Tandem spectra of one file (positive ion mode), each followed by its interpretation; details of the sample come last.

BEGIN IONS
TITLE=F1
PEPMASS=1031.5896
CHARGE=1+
126.0220 100 C2H8NO3S+
147.1167 8 C11H15+
159.1167 10 C12H15+
161.1327 9 C12H17+
199.1477 8 C15H19+
208.0639 8 C7H14NO4S+
319.2415 14
337.2523 34
355.2636 11 C24H35O2+
462.2674 55 C26H40NO4S+
463.2722 8
480.2779 59 C26H42NO5S+
498.2867 9
END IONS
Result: Ion formula C52H91N2O14S2+; adduct and structure open. Class: Steroids and steroid derivatives. RT = 3.7 min.
Ranked candidates for C26H45NO7S [2M+H]+: taurohyocholic acid, CC(CCC(=O)NCCS(=O)(=O)O)C1CCC2C3C(O)C(O)C4CC(O)CCC4(C)C3CCC12C, p=30%; something else, p=70%

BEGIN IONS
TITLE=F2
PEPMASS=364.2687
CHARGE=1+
57.0704 54 C4H9+
67.0545 83 C5H7+
81.0700 54 C6H9+
83.0492 41 C5H7O+
85.0648 48 C5H9O+
93.0698 49 C7H9+
109.1012 41 C8H13+
139.1117 100 C9H15O+
156.1019 72 C8H14NO2+
173.1172 56 C9H17O3+
207.1382 46
233.1313 50
275.2000 69 C18H27O2+
293.2108 56 C18H29O3+
END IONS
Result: Ion formula C18H38NO6+; adduct and structure open. RT = 3.8 min

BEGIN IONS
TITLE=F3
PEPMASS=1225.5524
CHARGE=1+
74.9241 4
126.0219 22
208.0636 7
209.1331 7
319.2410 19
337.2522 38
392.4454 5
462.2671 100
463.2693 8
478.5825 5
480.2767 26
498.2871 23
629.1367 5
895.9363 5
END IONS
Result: Unknown. RT = 3.8 min

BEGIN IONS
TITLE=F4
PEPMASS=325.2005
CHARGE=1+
69.0702 25 C5H9+
81.0698 28 C6H9+
83.0493 100 C5H7O+
95.0856 54 C7H11+
97.0648 27 C6H9O+
99.0803 26 C6H11O+
109.1013 25 C8H13+
115.0754 31 C6H11O2+
119.0855 50 C9H11+
137.0961 53 C9H13O+
145.1011 30 C11H13+
271.1689 31 C18H23O2+
289.1793 80 C18H25O3+
325.2008 30 C18H29O5+ (precursor)
END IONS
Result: Ion formula C18H29O5+; adduct and structure open. RT = 3.8 min

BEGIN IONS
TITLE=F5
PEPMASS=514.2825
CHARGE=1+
85.0647 6 C5H9O+
126.0219 100 C2H8NO3S+
133.1009 6 C10H13+
199.1477 7 C15H19+
208.0647 8 C7H14NO4S+
209.1317 7 C16H17+
211.1478 7 C16H19+
227.1426 6 C16H19O+
317.2254 10 C24H29+
335.2366 38 C24H31O+
353.2475 30 C24H33O2+
460.2512 16 C26H38NO4S+
478.2617 24 C26H40NO5S+
496.2730 7 C26H42NO6S+
END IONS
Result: Ion C26H44NO7S+, likely [M+H]+ of C26H43NO7S; structure open. Class: Steroids and steroid derivatives. RT = 3.9 min.
Ranked candidates for C26H43NO7S [M+H]+: CC(CCC(=O)NCCS(=O)(=O)O)C1CCC2C3C(=O)C(O)C4CC(O)CCC4(C)C3CCC12C (in silico), p=11%; 7-oxo-taurodeoxycholate, CC(CCC(=O)NCCS(=O)(=O)O)C1CCC2C3C(=O)CC4CC(O)CCC4(C)C3CC(O)C12C, p=6%; something else, p=83%

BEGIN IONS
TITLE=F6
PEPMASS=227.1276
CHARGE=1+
79.0543 11 C6H7+
81.0700 13 C6H9+
83.0855 8 C6H11+
93.0699 21 C7H9+
95.0855 30 C7H11+
107.0490 7 C7H7O+
107.0855 23 C8H11+
119.0855 11 C9H11+
121.1012 14 C9H13+
135.1167 66 C10H15+
145.1012 35 C11H13+
163.1117 100 C11H15O+
181.1222 19 C11H17O2+
227.1277 98 C12H19O4+ (precursor)
END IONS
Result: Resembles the [M+H]+ spectrum of Dodecanedioic acid (O=C(O)CCCCCCCCCCC(=O)O, m/z 231.1591); the precursor differs by -H4. (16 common, 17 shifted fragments) Ion C12H19O4+, neutral C12H18O4. The formula is firmer than the structure. RT = 3.9 min

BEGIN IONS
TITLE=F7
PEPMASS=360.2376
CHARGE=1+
57.0339 47 C3H5O+
67.0546 77 C5H7+
74.0602 100
79.0543 66 C6H7+
81.0336 41 C5H5O+
81.0700 41 C6H9+
93.0699 55 C7H9+
95.0491 47 C6H7O+
95.0857 63 C7H11+
97.0647 58 C6H9O+
107.0858 46 C8H11+
109.1010 48 C8H13+
119.0855 34 C9H11+
173.1177 37 C9H17O3+
END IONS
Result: Ion formula C18H34NO6+; adduct and structure open. RT = 3.9 min

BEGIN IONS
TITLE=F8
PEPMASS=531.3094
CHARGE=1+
95.0856 4 C7H11+
126.0219 100 C2H8NO3S+
159.1170 5 C12H15+
208.0641 5
317.2256 7
335.2367 18
353.2471 14
371.2586 6 C24H35O3+
460.2522 12 C26H38NO4S+
478.2613 21 C26H40NO5S+
496.2731 26 C26H42NO6S+
END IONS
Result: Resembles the [M+NH4]+ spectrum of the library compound (CC(CCC(=O)O)C1CCC2C3C(O)CC4CC(NCCS(=O)(=O)O)CCC4(C)C3CCC12C, m/z 517.3306); the precursor differs by +O -H2. (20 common, 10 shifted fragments) That gives C26H43NO7S ([M+NH4]+). The scaffold is a hypothesis. RT = 3.9 min

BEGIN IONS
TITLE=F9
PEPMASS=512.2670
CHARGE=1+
95.0854 11 C7H11+
107.0854 11 C8H11+
121.1007 9 C9H13+
126.0219 100 C2H8NO3S+
159.1165 10 C12H15+
161.1325 8 C12H17+
208.0636 11 C7H14NO4S+
323.2349 10
333.2225 9
351.2316 9 C24H31O2+
369.2426 13 C24H33O3+
387.2527 44 C24H35O4+
448.2495 9
494.2588 8 C26H40NO6S+
END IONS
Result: Level 3: related to the [M+H-2H2O]+ ion of taurohyocholic acid, CC(CCC(=O)NCCS(=O)(=O)O)C1CCC2C3C(O)C(O)C4CC(O)CCC4(C)C3CCC12C, with +O2 (+31.9898 Da). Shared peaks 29, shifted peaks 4. That gives C26H42NO7S+. Most simply two more oxygens, position undetermined. Treat the relationship as a lead only. RT = 4.0 min

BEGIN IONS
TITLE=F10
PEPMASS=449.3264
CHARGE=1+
81.0698 21
95.0854 20 C7H11+
107.0856 25 C8H11+
145.1009 21 C11H13+
159.1169 26 C12H15+
213.1636 26 C16H21+
231.1740 20
239.1798 21 C18H23+
253.1947 73
255.2098 47 C19H27+
271.2051 90 C19H27O+
395.2937 100 C27H39O2+
396.2982 21
413.3039 48 C27H41O3+
END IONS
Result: Level 3: related to the [M+H-H2O]+ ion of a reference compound, CC(CCC(O)CCO)C1CCC2C3C(O)CC4CC(O)CCC4(C)C3CC(O)C12C, with +CO (+27.9949 Da). (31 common, 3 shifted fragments) That gives C27H45O5+. The link is tentative. RT = 4.0 min

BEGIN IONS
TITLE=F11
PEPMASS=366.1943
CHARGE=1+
81.0701 9 C6H9+
95.0853 15 C7H11+
107.0856 6 C8H11+
121.1013 9 C9H13+
126.0219 90 C2H8NO3S+
177.1631 10 C13H21+
194.1901 24 C13H24N+
222.1857 6 C14H24NO+
240.1955 27 C14H26NO2+
266.2113 9 C16H28NO2+
302.1767 14
330.1728 100 C16H28NO4S+
348.1840 40 C16H30NO5S+
366.1951 7 C16H32NO6S+ (precursor)
END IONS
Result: Ion C16H32NO6S+, likely [M+H]+ of C16H31NO6S; structure open. Class: Fatty Acyls. RT = 4.1 min.
Ranked candidates for C16H31NO6S [M+H]+: O=C(O)CCCCCCCCCCCCC(=O)NCCS(=O)(=O)O (in silico), p=18%; something else, p=82%

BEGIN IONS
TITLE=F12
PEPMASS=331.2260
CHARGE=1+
81.0700 45 C6H9+
83.0857 34 C6H11+
93.0699 28 C7H9+
95.0855 29 C7H11+
109.1011 31 C8H13+
135.1169 32 C10H15+
149.0601 52 C9H9O2+
161.1322 84 C12H17+
175.1481 33 C13H19+
231.1378 42 C15H19O2+
267.2092 40
295.2054 29
313.2157 100 C21H29O2+
331.2270 80 C21H31O3+ (precursor)
END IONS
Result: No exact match. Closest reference: Androsterone, CC12CCC3C(CCC4CC(O)CCC43C)C1CCC2=O ([M+H-H2O]+ 273.2213), shifted by +58.0055 (+C2H2O2). 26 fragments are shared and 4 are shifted. That gives C21H31O3+. The link is tentative. RT = 4.2 min

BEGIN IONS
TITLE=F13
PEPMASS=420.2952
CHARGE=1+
67.0546 70 C5H7+
79.0544 39 C6H7+
81.0700 75 C6H9+
93.0699 50 C7H9+
95.0854 95 C7H11+
107.0854 39 C8H11+
109.1011 46 C8H13+
121.1011 33 C9H13+
147.1167 33 C11H15+
177.1274 34 C12H17O+
215.1275 58 C11H19O4+
229.1429 46 C12H21O4+
275.2000 100 C18H27O2+
367.2504 30
END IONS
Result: Ion C21H42NO7+, likely [M+NH4]+ of C21H38O7; structure open. RT = 4.3 min

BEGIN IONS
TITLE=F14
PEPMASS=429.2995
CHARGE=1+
81.0701 9
95.0855 18 C7H11+
107.0855 8 C8H11+
109.1011 8 C8H13+
123.0805 8
145.1013 13 C11H13+
157.1014 11 C12H13+
159.1178 14 C12H15+
197.1326 10 C15H17+
253.1956 10 C19H25+
269.1900 8
393.2794 21 C27H37O2+
411.2899 48 C27H39O3+
429.3033 100 C27H41O4+ (precursor)
END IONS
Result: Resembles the [M+H-2H2O]+ spectrum of a known compound (CC(CCCC(CO)C(=O)O)C1CCC2C3C(O)CC4CC(O)CCC4(C)C3CC(O)C12C, m/z 431.3156); the precursor differs by -H2. 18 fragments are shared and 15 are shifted. Ion formula C27H41O4+. Treat the relationship as a lead only. RT = 4.3 min

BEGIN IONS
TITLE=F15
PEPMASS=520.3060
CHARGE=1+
81.0699 2 C6H9+
95.0856 3 C7H11+
119.0857 3 C9H11+
126.0218 9 C2H8NO3S+
148.0040 34 C2H7NNaO3S+
161.1331 2 C12H17+
231.1385 2 C15H19O2+
253.1951 3
357.2376 2
377.2850 5 C22H42NaOS+
395.2552 7
456.3084 29 C26H43NNaO4+
484.2524 3
520.3071 100 C27H47NNaO5S+ (precursor)
END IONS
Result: Ion C27H47NNaO5S+, likely [M+Na]+ of C27H47NO5S; structure open. RT = 4.4 min.
Ranked candidates for C27H47NO5S [M+Na]+: CC(CCC(=O)NCCS(=O)(=O)O)C1CCC2C1(C)CCC1C3(C)CCCCC3CC(O)C12C, p=10%; COC1CCC2(C)C(CCC3C2CCC2(C)C(C(C)CCC(=O)NCCS(=O)(=O)O)CCC32)C1 (in silico), p=7%; CC1CCC2(C)C(C1)CC(O)C1C2CCC2(C)C(C(C)CCC(=O)NCCS(=O)(=O)O)CCC12, p=5%; CC(CCCC(=O)NCCS(=O)(=O)O)C1CCC2C3CCC4CC(O)CCC4(C)C3CCC12C (in silico), p=4%; CC(CCC(=O)NCCS(=O)(=O)O)C1CCC2C3CC(C)C4CC(O)CCC4(C)C3CCC12C, p=4%; something else, p=70%

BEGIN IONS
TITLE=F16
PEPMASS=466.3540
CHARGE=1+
81.0700 11 C6H9+
95.0854 13 C7H11+
107.0853 13 C8H11+
126.0219 25
133.1010 9 C10H13+
145.1012 11 C11H13+
147.1166 10 C11H15+
159.1168 11 C12H15+
201.1638 12 C15H21+
213.1635 10
215.1796 11 C16H23+
413.3046 100 C27H41O3+
414.3077 15
431.3146 28 C27H43O4+
END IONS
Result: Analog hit: ChenoDeoxyCholic acid | CC(CCC(=O)O)C1CCC2C3C(O)CC4CC(O)CCC4(C)C3CCC12C | [M+NH4]+ | delta +56.0262 | +C3H4O. 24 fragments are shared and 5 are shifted. That gives C27H44O5 ([M+NH4]+). The formula is firmer than the structure. RT = 4.5 min

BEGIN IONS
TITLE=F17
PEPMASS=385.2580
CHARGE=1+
71.0858 64 C5H11+
81.0700 40 C6H9+
95.0855 39 C7H11+
99.0805 51 C6H11O+
109.1012 56 C8H13+
111.0803 38 C7H11O+
151.1115 37 C10H15O+
177.1276 48 C12H17O+
229.1084 96
230.1164 42
231.1234 42 C11H19O5+
275.1998 100 C18H27O2+
293.2103 81 C18H29O3+
367.2487 67 C21H35O5+
END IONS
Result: Ion formula C21H37O6+; adduct and structure open. RT = 4.5 min

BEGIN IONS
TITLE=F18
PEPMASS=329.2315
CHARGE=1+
67.0545 27 C5H7+
71.0858 34 C5H11+
81.0336 25 C5H5O+
83.0856 27 C6H11+
97.1011 31 C7H13+
99.0804 28 C6H11O+
109.1012 36 C8H13+
139.1117 41 C9H15O+
157.1223 51 C9H17O2+
163.1118 23 C11H15O+
173.1174 28 C9H17O3+
193.1222 36
211.1329 43 C12H19O3+
293.2105 100 C18H29O3+
END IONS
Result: Ion C18H33O5+, likely [M+H]+ of C18H32O5; structure open. RT = 4.7 min

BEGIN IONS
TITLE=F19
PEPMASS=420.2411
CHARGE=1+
67.0546 12 C5H7+
81.0700 26 C6H9+
93.0699 17 C7H9+
95.0856 16 C7H11+
107.0856 18 C8H11+
109.1014 18 C8H13+
121.1010 37 C9H13+
126.0219 100 C2H8NO3S+
135.1170 18 C10H15+
259.2066 12 C18H27O+
277.2164 33 C18H29O2+
384.2208 29 C20H34NO4S+
385.2724 22
402.2310 24 C20H36NO5S+
END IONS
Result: Ion C20H38NO6S+, likely [M+H]+ of C20H37NO6S; structure open. RT = 5.0 min

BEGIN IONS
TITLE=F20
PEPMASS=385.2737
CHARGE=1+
81.0702 12 C6H9+
101.0599 11 C5H9O2+
109.1014 11 C8H13+
121.1011 10 C9H13+
131.0863 6 C10H11+
133.1015 6 C10H13+
145.1013 14 C11H13+
147.1165 6 C11H15+
159.1169 14 C12H15+
211.1484 7 C16H19+
251.1794 10
367.2633 69 C25H35O2+
368.2682 12
385.2743 100 C25H37O3+ (precursor)
END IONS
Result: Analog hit: Muricholic acid | CC(CCC(=O)O)C1CCC2C3C(O)C(O)C4CC(O)CCC4(C)C3CCC12C | [M+H-2H2O]+ | delta +12.0000 | +C. 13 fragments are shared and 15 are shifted. That gives C25H37O3+. The scaffold is a hypothesis. RT = 5.0 min

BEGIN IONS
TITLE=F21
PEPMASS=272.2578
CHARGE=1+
86.0601 6 C4H8NO+
100.0757 17 C5H10NO+
254.2477 100 C16H32NO+
255.2512 9
272.2581 31 C16H34NO2+ (precursor)
END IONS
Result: Ion C16H34NO2+, likely [M+H]+ of C16H33NO2; structure open. RT = 5.1 min.
Ranked candidates for C16H33NO2 [M+H]+: CCCCCCCCCCCCN1CCOC(O)C1 (in silico), p=11%; something else, p=89%

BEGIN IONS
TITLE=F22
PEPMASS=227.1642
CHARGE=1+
67.0545 59 C5H7+
81.0700 100 C6H9+
84.9597 26
91.0543 25 C7H7+
93.0699 64 C7H9+
95.0856 33 C7H11+
107.0855 32 C8H11+
133.1013 28 C10H13+
135.1168 34 C10H15+
149.1327 67 C11H17+
159.1171 40 C12H15+
162.0074 24
163.0016 21
177.1272 21 C12H17O+
END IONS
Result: Ion C13H23O3+, likely [M+H]+ of C13H22O3; structure open. Class: Fatty Acyls. RT = 5.1 min

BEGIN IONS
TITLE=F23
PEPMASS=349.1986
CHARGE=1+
58.0656 5
67.0545 1 C5H7+
81.0700 1 C6H9+
91.0543 14 C7H7+
109.1011 3 C8H13+
155.1067 2 C9H15O2+
173.1170 5 C9H17O3+
221.1150 25 C11H18NaO3+
223.0939 7 C10H16NaO4+
256.2637 6
277.2154 2
313.1774 3
331.1884 6 C18H28NaO4+
349.1988 100 C18H30NaO5+ (precursor)
END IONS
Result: Ion C18H30NaO5+, likely [M+Na]+ of C18H30O5; structure open. RT = 5.1 min

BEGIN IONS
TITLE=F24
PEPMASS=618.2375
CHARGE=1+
59.0496 85 C3H7O+
60.0530 11
117.0911 31 C6H13O2+
118.0944 5
148.0039 100
175.1328 8 C9H19O3+
395.2556 26
484.2517 18
502.2556 15
520.2731 20
538.2778 4
END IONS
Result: Ion C26H45NNaO10S2+, likely [M+Na]+ of C26H45NO10S2; structure open. Class: Steroids and steroid derivatives. RT = 5.2 min

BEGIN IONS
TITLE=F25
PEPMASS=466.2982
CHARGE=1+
81.0701 12 C6H9+
95.0852 13 C7H11+
107.0856 12 C8H11+
109.1012 12 C8H13+
121.1010 15 C9H13+
126.0219 100 C2H8NO3S+
135.1169 17 C10H15+
147.1169 10 C11H15+
149.1325 10 C11H17+
159.1176 8 C12H15+
208.0658 13
323.2740 19 C24H35+
341.2856 23
466.2989 53 C26H44NO4S+ (precursor)
END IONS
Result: C26H45NO5S, seen as [M+H-H2O]+. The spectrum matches Taurolithocholic acid, CC(CCC(=O)NCCS(=O)(=O)O)C1CCC2C3CCC4CC(O)CCC4(C)C3CCC12C (MSI level 2). A positional isomer or stereoisomer could give the same spectrum. Belongs to Steroids and steroid derivatives. RT = 5.2 min

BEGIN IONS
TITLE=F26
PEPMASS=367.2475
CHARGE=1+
67.0545 13 C5H7+
71.0858 26 C5H11+
81.0700 10 C6H9+
95.0857 11 C7H11+
97.1013 15 C7H13+
99.0804 19 C6H11O+
107.0856 10 C8H11+
125.0960 19 C8H13O+
189.1122 11 C9H17O4+
271.0624 16
275.2005 14 C18H27O2+
293.2107 100 C18H29O3+
349.1465 12
367.2465 49 C21H35O5+ (precursor)
END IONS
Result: Ion formula C21H35O5+; adduct and structure open. RT = 5.6 min

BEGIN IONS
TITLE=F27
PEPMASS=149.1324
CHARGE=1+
67.0546 32 C5H7+
67.9351 8
69.0701 8 C5H9+
79.0544 21 C6H7+
81.0701 64 C6H9+
86.0064 6
93.0699 41 C7H9+
95.0854 7 C7H11+
105.0336 29
107.0854 40 C8H11+
121.1013 19 C9H13+
122.0191 14
126.9721 8
149.1326 100 C11H17+ (precursor)
END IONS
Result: Ion formula C11H17+; adduct and structure open. RT = 5.6 min

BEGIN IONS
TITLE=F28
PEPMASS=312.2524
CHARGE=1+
67.0546 69 C5H7+
69.0702 47 C5H9+
71.0858 47 C5H11+
81.0701 69 C6H9+
93.0699 79 C7H9+
95.0856 70 C7H11+
107.0856 48 C8H11+
109.1011 51 C8H13+
125.0960 42 C8H13O+
192.9112 40
248.9011 75
266.9111 42
277.2156 100 C18H29O2+
294.2426 51 C18H32NO2+
END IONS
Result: Ion formula C18H34NO3+; adduct and structure open. RT = 5.6 min

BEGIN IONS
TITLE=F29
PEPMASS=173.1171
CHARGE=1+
55.0547 5 C4H7+
59.0496 6 C3H7O+
67.0546 81 C5H7+
81.0700 10 C6H9+
83.0855 9 C6H11+
87.0441 22 C4H7O2+
99.0034 6
109.1012 100 C8H13+
119.0856 5 C9H11+
122.0192 29
130.0395 7
132.0037 9
150.0143 45
173.1176 9 C9H17O3+ (precursor)
END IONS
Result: Ion formula C9H17O3+; adduct and structure open. RT = 5.7 min

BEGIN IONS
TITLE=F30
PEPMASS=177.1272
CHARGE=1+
58.0656 24
79.0542 11 C6H7+
81.0700 22 C6H9+
88.0216 9
91.0540 25 C7H7+
93.0699 28 C7H9+
117.0696 12 C9H9+
119.0492 74 C8H7O+
121.1007 10 C9H13+
131.0854 15 C10H11+
133.1013 22 C10H13+
149.1326 18 C11H17+
159.1167 44 C12H15+
177.1274 100 C12H17O+ (precursor)
END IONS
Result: Ion formula C12H17O+; adduct and structure open. RT = 5.7 min

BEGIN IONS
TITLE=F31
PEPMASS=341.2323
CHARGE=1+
55.0184 30 C3H3O+
71.0857 25 C5H11+
95.0854 36 C7H11+
99.0806 30 C6H11O+
109.1012 23 C8H13+
111.0441 21 C6H7O2+
111.0805 84 C7H11O+
119.0856 25 C9H11+
137.0961 92 C9H13O+
165.0915 37 C10H13O2+
245.1900 29 C17H25O+
273.1852 35 C18H25O2+
291.1950 100 C18H27O3+
305.2103 31 C19H29O3+
END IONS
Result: Ion formula C19H33O5+; adduct and structure open. RT = 6.0 min

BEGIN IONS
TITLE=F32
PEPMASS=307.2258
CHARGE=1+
71.0858 94 C5H11+
81.0701 31 C6H9+
95.0491 41 C6H7O+
95.0855 37 C7H11+
97.1012 38 C7H13+
99.0805 84 C6H11O+
107.0856 44 C8H11+
119.0852 34 C9H11+
125.0962 57 C8H13O+
149.0962 65 C10H13O+
151.1117 100 C10H15O+
177.1275 59 C12H17O+
275.2000 97 C18H27O2+
307.2259 36 C19H31O3+ (precursor)
END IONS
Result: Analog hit: FA 18:3;O2 | [M+H-H2O]+ | delta +14.0157 | +CH2. (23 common, 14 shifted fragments) Ion formula C19H31O3+. Treat the relationship as a lead only. RT = 6.0 min

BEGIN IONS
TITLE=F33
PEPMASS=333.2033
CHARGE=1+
57.0707 1 C4H9+
64.9456 1
81.0702 5 C6H9+
83.0856 3 C6H11+
95.0856 3 C7H11+
109.1014 3 C8H13+
121.1012 2 C9H13+
149.0597 11 C9H9O2+
251.0962 2
269.1064 8
279.2309 2
287.1172 3
333.2036 100 C18H30NaO4+ (precursor)
END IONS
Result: Ion formula C18H30NaO4+; adduct and structure open. This ion alone may not settle the call. RT = 6.0 min

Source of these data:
Species: Mus musculus
MS platform: Q Exactive
Preparation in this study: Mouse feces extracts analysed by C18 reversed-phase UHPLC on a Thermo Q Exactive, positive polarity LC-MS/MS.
This injection: medium: high-fat diet; material: feces
Study: SEED - Fpr1
